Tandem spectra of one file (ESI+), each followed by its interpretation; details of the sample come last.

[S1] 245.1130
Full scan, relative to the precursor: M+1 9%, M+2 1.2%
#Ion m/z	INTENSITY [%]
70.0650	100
Composition C10H17N2O5+; not identified further. Estimated probability 0.90. RT 10.2 min. Energy setting: 50.
Possible structures for C10H16N2O5 [M+H]+ (probability): Prolylglutamic acid, O=C(O)CCC(NC(=O)C1CCCN1)C(=O)O 0.37 | none of these 0.63
Peak assignments: m/z 70.0650 C4H8N+

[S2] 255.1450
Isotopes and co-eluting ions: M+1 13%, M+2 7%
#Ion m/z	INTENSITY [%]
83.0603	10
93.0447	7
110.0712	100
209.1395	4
[M+H]+ of C11H18N4O3. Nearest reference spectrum histidyl-dl-valine, CC(C)C(NC(=O)C(N)Cc1cnc[nH]1)C(=O)O; the fit is partial, so an isomer is as likely. RT 10.2 min. Energy setting: 50.
Peak assignments: m/z 83.0603 C4H7N2+ | m/z 93.0447 C5H5N2+ | m/z 110.0712 C5H8N3+ | m/z 209.1395 C10H17N4O+ loss of CH2O2

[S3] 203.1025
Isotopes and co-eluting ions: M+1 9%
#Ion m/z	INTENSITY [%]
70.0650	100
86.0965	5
Composition C8H15N2O4+; not identified further. Estimated probability 0.96. RT 10.2 min. Energy setting: 50.
Peak assignments: m/z 70.0650 C4H8N+ | m/z 86.0965 C5H12N+

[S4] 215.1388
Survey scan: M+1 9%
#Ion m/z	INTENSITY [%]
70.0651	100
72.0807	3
Formula C10H18N2O3, ion [M+H]+. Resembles H-Pro-Val-OH (CC(C)C(NC(=O)C1CCCN1)C(=O)O) but not peak for peak; possibly an isomer. Belongs to Organic acids and derivatives > Carboxylic acids and derivatives. RT 10.2 min. Energy setting: 50.
Peak assignments: m/z 70.0651 C4H8N+ | m/z 72.0807 C4H10N+

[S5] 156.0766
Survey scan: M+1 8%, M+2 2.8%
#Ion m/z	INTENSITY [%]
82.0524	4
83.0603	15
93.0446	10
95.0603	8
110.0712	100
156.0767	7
Neutral formula C6H9N3O2 ([M+H]+); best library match histidine, SMILES NC(Cc1cnc[nH]1)C(=O)O. RT 10.2 min. Energy setting: 50.
Peak assignments: m/z 83.0603 C4H7N2+ from *Cc1cnc[nH]1 | m/z 93.0446 C5H5N2+ loss of CH5NO2 | m/z 95.0603 C5H7N2+ loss of CH3NO2 | m/z 110.0712 C5H8N3+ histidine immonium | m/z 156.0767 C6H10N3O2+ precursor

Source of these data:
Instrument: Thermo Orbitrap Exploris 240
Run type: pooled QC
Sample metadata: material: Bacterial cells
Data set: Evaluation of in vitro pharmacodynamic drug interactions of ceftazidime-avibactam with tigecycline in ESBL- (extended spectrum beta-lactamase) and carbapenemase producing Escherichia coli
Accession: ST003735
